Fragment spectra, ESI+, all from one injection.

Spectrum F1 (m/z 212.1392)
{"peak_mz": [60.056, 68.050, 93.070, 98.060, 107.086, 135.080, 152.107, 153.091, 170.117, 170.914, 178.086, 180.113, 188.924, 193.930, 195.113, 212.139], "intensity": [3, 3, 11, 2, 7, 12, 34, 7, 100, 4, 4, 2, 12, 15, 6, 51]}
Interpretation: Composition C10H18N3O2+; not identified further. Confidence 0.97. RT 0.4 min.
Fragment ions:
- 93.070: C7H9+
- 107.086: C8H11+
- 135.080: C9H11O+ loss of CH7N3O
- 152.107: C9H14NO+ loss of CH4N2O
- 153.091: C9H13O2+ loss of CH5N3
- 170.117: C9H16NO2+ loss of CH2N2
- 195.113: C10H15N2O2+ loss of NH3
- 212.139: C10H18N3O2+ (precursor)

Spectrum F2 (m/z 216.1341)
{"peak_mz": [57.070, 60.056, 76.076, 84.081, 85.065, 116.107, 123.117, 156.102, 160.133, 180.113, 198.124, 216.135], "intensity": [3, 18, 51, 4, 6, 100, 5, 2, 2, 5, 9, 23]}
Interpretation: Composition C9H18N3O3+; not identified further. Confidence 0.95. RT 0.4 min.
Fragment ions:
- 76.076: C3H10NO+
- 85.065: C5H9O+
- 116.107: C6H14NO+
- 180.113: C9H14N3O+ loss of 2 H2O
- 198.124: C9H16N3O2+ loss of H2O
- 216.135: C9H18N3O3+ (precursor)

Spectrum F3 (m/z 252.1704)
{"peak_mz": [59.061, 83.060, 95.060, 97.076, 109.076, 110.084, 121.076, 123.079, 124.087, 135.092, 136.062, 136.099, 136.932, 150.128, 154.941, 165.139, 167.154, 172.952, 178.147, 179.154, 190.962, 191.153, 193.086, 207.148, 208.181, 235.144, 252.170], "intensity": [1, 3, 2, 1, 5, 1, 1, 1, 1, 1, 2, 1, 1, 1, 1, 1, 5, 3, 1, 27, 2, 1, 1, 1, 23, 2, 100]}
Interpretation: Tentative composition C13H22N3O2+. This ion alone may not settle the call. Confidence 0.58. RT 0.5 min.
Fragment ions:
- 83.060: C4H7N2+
- 95.060: C5H7N2+
- 109.076: C6H9N2+
- 150.128: C10H16N+
- 165.139: C10H17N2+ loss of C3H5NO2
- 167.154: C10H19N2+ loss of C3H3NO2
- 179.154: C11H19N2+ loss of C2H3NO2
- 208.181: C12H22N3+ loss of CO2
- 235.144: C13H19N2O2+ loss of NH3
- 252.170: C13H22N3O2+ (precursor)

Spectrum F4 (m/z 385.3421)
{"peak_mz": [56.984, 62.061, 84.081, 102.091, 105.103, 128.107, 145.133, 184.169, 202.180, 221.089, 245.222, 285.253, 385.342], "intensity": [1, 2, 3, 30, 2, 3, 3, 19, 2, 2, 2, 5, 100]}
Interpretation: C22H45N2O3+; most likely C22H44N2O3 as [M+H]+. No structure assigned. Confidence 0.96. RT 0.5 min.
Fragment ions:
- 62.061: C2H8NO+
- 84.081: C5H10N+
- 102.091: C5H12NO+
- 105.103: C4H13N2O+
- 128.107: C7H14NO+
- 145.133: C7H17N2O+
- 184.169: C11H22NO+
- 202.180: C11H24NO2+
- 245.222: C13H29N2O2+
- 285.253: C16H33N2O2+
- 385.342: C22H45N2O3+ (precursor)

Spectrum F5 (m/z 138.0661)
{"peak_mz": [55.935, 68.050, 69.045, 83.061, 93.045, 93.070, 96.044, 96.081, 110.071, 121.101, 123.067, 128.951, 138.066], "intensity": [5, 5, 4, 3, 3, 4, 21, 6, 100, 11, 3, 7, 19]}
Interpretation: Composition C6H8N3O+; not identified further. Confidence 1.00. RT 0.5 min.
Fragment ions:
- 68.050: C4H6N+ loss of C2H2N2O
- 69.045: C3H5N2+ loss of C3H3NO
- 96.044: C5H6NO+ loss of CH2N2
- 110.071: C5H8N3+ loss of CO
- 138.066: C6H8N3O+ (precursor)
Possible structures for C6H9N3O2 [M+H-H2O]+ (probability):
- 0.33 histidine, NC(Cc1c[nH]cn1)C(=O)O
- 0.67 not listed

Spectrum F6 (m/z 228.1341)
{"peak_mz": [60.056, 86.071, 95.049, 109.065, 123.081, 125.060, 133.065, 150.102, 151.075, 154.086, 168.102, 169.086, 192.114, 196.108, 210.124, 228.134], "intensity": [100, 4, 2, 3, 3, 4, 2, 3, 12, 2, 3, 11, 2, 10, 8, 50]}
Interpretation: Tentative composition C10H18N3O3+. Confidence 0.83. RT 0.5 min.
Fragment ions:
- 151.075: C9H11O2+ loss of CH7N3O
- 169.086: C9H13O3+ loss of CH5N3
- 196.108: C9H14N3O2+ loss of CH4O
- 210.124: C10H16N3O2+ loss of H2O
- 228.134: C10H18N3O3+ (precursor)

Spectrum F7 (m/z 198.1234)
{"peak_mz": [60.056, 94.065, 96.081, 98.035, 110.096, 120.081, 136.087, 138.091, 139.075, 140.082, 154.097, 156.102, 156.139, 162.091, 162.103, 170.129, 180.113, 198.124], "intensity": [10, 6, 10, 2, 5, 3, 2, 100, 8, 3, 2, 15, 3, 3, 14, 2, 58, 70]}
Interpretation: Composition C9H16N3O2+; not identified further. Confidence 0.99. RT 0.5 min.
Fragment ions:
- 94.065: C6H8N+
- 96.081: C6H10N+
- 110.096: C7H12N+ loss of C2H4N2O2
- 138.091: C8H12NO+ loss of CH4N2O
- 139.075: C8H11O2+ loss of CH5N3
- 156.102: C8H14NO2+ loss of CH2N2
- 162.103: C9H12N3+ loss of 2 H2O
- 180.113: C9H14N3O+ loss of H2O
- 198.124: C9H16N3O2+ (precursor)

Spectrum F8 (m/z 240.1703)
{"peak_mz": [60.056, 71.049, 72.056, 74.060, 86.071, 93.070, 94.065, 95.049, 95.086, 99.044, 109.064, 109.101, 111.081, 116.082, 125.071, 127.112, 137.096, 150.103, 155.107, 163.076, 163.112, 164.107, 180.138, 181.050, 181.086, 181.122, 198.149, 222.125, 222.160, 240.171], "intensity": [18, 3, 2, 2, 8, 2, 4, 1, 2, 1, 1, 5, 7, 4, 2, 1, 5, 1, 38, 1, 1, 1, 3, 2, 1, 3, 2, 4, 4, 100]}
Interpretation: Composition C12H22N3O2+; not identified further. Confidence 0.95. RT 0.5 min.
Fragment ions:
- 71.049: C4H7O+
- 74.060: C3H8NO+
- 86.071: C3H8N3+
- 93.070: C7H9+
- 94.065: C6H8N+
- 95.086: C7H11+
- 109.101: C8H13+
- 111.081: C7H11O+
- 116.082: C4H10N3O+
- 125.071: C6H9N2O+
- 137.096: C9H13O+
- 155.107: C9H15O2+ loss of C3H7N3
- 180.138: C11H18NO+ loss of CH4N2O
- 181.122: C11H17O2+ loss of CH5N3
- 198.149: C11H20NO2+ loss of CH2N2
- 222.160: C12H20N3O+ loss of H2O
- 240.171: C12H22N3O2+ (precursor)

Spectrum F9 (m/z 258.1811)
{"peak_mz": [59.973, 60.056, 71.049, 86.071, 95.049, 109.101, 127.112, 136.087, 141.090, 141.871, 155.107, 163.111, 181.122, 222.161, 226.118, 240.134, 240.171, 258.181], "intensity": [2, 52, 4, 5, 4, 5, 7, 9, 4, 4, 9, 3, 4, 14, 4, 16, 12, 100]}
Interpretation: Tentative composition C12H24N3O3+. Confidence 0.64. RT 0.6 min.
Fragment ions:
- 71.049: C4H7O+
- 86.071: C3H8N3+
- 95.049: C6H7O+
- 109.101: C8H13+
- 127.112: C8H15O+
- 136.087: C7H10N3+
- 155.107: C9H15O2+
- 181.122: C11H17O2+ loss of CH7N3O
- 222.161: C12H20N3O+ loss of 2 H2O
- 240.171: C12H22N3O2+ loss of H2O
- 258.181: C12H24N3O3+ (precursor)

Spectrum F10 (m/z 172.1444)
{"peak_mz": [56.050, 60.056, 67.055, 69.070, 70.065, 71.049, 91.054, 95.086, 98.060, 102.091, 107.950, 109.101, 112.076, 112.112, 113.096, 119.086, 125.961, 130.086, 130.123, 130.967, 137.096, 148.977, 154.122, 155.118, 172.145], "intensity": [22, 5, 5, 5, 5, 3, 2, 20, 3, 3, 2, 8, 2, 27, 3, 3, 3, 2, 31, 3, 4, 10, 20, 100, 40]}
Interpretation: Composition C8H18N3O+; not identified further. Confidence 0.99. RT 0.6 min.
Fragment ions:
- 56.050: C3H6N+
- 67.055: C5H7+
- 69.070: C5H9+
- 70.065: C4H8N+
- 95.086: C7H11+ loss of CH7N3O
- 112.112: C7H14N+ loss of CH4N2O
- 130.123: C7H16NO+ loss of CH2N2
- 155.118: C8H15N2O+ loss of NH3
- 172.145: C8H18N3O+ (precursor)

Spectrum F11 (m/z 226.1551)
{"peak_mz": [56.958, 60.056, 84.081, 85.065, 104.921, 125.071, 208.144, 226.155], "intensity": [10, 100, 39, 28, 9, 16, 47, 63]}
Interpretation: C11H20N3O2+; most likely C11H19N3O2 as [M+H]+. No structure assigned. Confidence 0.85. RT 0.7 min.
Fragment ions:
- 84.081: C5H10N+
- 85.065: C5H9O+
- 125.071: C6H9N2O+
- 208.144: C11H18N3O+ loss of H2O
- 226.155: C11H20N3O2+ (precursor)
Possible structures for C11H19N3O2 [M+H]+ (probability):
- 0.50 C=CCCC(=O)NC(=N)NC(=O)CC(C)C
- 0.50 not listed

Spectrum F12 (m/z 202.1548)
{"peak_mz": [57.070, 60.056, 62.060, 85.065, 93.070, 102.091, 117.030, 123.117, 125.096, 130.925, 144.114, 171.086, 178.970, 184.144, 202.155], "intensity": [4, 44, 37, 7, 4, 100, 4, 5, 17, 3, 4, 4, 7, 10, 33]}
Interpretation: C9H20N3O2+; most likely C9H19N3O2 as [M+H]+. No structure assigned. Confidence 0.88. RT 0.8 min.
Fragment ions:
- 57.070: C4H9+
- 62.060: C2H8NO+
- 85.065: C5H9O+
- 102.091: C5H12NO+
- 125.096: C8H13O+ loss of CH7N3O
- 184.144: C9H18N3O+ loss of H2O
- 202.155: C9H20N3O2+ (precursor)

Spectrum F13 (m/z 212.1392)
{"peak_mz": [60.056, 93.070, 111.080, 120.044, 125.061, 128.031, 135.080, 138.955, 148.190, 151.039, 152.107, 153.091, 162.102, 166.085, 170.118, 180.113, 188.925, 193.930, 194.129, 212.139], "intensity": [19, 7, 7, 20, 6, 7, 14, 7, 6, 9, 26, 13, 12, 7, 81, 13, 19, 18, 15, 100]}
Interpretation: Composition C10H18N3O2+; not identified further. Confidence 0.99. RT 0.8 min.
Fragment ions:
- 93.070: C7H9+
- 111.080: C7H11O+
- 120.044: C7H6NO+ loss of C3H12N2O
- 125.061: C7H9O2+ loss of C3H9N3
- 135.080: C9H11O+ loss of CH7N3O
- 152.107: C9H14NO+ loss of CH4N2O
- 153.091: C9H13O2+ loss of CH5N3
- 162.102: C9H12N3+ loss of CH6O2
- 170.118: C9H16NO2+ loss of CH2N2
- 180.113: C9H14N3O+ loss of CH4O
- 194.129: C10H16N3O+ loss of H2O
- 212.139: C10H18N3O2+ (precursor)

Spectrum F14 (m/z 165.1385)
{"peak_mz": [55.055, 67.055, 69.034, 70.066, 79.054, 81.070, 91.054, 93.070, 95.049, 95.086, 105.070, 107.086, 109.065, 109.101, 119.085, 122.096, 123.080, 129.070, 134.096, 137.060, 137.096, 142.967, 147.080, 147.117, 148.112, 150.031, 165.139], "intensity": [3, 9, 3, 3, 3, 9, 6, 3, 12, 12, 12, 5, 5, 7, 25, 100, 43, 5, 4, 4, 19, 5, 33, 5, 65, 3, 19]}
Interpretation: Composition C10H17N2+; not identified further. Confidence 0.99. RT 1.0 min.
Fragment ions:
- 67.055: C5H7+ loss of C5H10N2
- 81.070: C6H9+ loss of C4H8N2
- 91.054: C7H7+ loss of C3H10N2
- 95.086: C7H11+ loss of C3H6N2
- 105.070: C8H9+ loss of C2H8N2
- 107.086: C8H11+ loss of C2H6N2
- 109.101: C8H13+ loss of C2H4N2
- 119.085: C9H11+ loss of CH6N2
- 122.096: C8H12N+ loss of C2H5N
- 148.112: C10H14N+ loss of NH3
- 165.139: C10H17N2+ (precursor)

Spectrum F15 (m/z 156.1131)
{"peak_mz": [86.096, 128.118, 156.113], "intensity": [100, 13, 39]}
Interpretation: C7H14N3O+; most likely C7H13N3O as [M+H]+. No structure assigned. Confidence 0.98. RT 1.0 min.
Fragment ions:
- 86.096: C5H12N+ loss of C2H2N2O
- 128.118: C6H14N3+ loss of CO
- 156.113: C7H14N3O+ (precursor)
Possible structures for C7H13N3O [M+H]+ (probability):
- 0.15 2-amino-4-butyl-1,4-dihydroimidazol-5-one, CCCCC1N=C(N)NC1=O
- 0.10 2-amino-4,4-diethyl-1H-imidazol-5-one, CCC1(CC)N=C(N)NC1=O
- 0.05 2-amino-4-(2-methylpropyl)-1,4-dihydroimidazol-5-one, CC(C)CC1N=C(N)NC1=O
- 0.70 not listed

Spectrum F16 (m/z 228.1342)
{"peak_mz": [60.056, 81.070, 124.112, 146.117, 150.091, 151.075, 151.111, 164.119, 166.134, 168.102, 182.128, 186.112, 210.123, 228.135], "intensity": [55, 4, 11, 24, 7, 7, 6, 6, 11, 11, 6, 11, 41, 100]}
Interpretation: Composition C10H18N3O3+; not identified further. Confidence 0.99. RT 1.1 min.
Fragment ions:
- 81.070: C6H9+
- 124.112: C8H14N+
- 146.117: C7H16NO2+ loss of C3H2N2O
- 150.091: C9H12NO+ loss of CH6N2O2
- 151.075: C9H11O2+ loss of CH7N3O
- 164.119: C9H14N3+ loss of CH2O2 + H2O
- 166.134: C9H16N3+ loss of CH2O3
- 168.102: C9H14NO2+ loss of CH4N2O
- 182.128: C9H16N3O+ loss of CH2O2
- 186.112: C9H16NO3+ loss of CH2N2
- 210.123: C10H16N3O2+ loss of H2O
- 228.135: C10H18N3O3+ (precursor)

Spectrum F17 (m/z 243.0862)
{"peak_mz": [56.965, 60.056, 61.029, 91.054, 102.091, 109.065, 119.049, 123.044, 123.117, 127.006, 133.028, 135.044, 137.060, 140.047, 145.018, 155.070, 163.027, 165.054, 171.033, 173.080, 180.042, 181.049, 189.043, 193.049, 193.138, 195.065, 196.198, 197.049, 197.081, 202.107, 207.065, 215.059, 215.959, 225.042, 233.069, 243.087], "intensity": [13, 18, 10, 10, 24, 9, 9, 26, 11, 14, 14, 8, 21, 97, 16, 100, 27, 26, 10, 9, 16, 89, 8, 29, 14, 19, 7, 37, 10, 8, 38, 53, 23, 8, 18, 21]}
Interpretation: C11H15O6+; most likely C11H14O6 as [M+H]+. No structure assigned. Confidence 0.95. RT 1.1 min.
Fragment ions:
- 61.029: C2H5O2+
- 91.054: C7H7+
- 109.065: C7H9O+
- 119.049: C8H7O+
- 123.044: C7H7O2+
- 133.028: C8H5O2+
- 135.044: C8H7O2+
- 137.060: C8H9O2+
- 140.047: C7H8O3+•
- 155.070: C8H11O3+ loss of C3H4O3
- 165.054: C9H9O3+ loss of C2H6O3
- 173.080: C8H13O4+ loss of C3H2O2
- 180.042: C9H8O4+•
- 181.049: C9H9O4+ loss of C2H6O2
- 193.049: C10H9O4+ loss of CH6O2
- 195.065: C10H11O4+ loss of CH4O2
- 197.081: C10H13O4+ loss of CH2O2
- 207.065: C11H11O4+ loss of 2 H2O
- 243.087: C11H15O6+ (precursor)
Possible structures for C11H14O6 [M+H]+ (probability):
- 0.48 2,3-dihydroxy-1-(4-hydroxy-3,5-dimethoxyphenyl)propan-1-one, COc1cc(C(=O)C(O)CO)cc(OC)c1O
- 0.04 methyl 2-hydroxy-2-(4-hydroxy-3,5-dimethoxyphenyl)acetate, COC(=O)C(O)c1cc(OC)c(O)c(OC)c1
- 0.48 not listed

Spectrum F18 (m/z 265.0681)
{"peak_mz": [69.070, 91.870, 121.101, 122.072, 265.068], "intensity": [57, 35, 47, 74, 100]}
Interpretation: C11H14NaO6+; most likely C11H14O6 as [M+Na]+. No structure assigned. Class: Organooxygen compounds. This ion alone may not settle the call. Confidence 0.93. RT 1.1 min.
Fragment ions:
- 69.070: C5H9+
- 122.072: C8H10O+•
- 265.068: C11H14NaO6+ (precursor)

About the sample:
Source given for the study: environmental samples
Acquired on: Q Exactive
Preparation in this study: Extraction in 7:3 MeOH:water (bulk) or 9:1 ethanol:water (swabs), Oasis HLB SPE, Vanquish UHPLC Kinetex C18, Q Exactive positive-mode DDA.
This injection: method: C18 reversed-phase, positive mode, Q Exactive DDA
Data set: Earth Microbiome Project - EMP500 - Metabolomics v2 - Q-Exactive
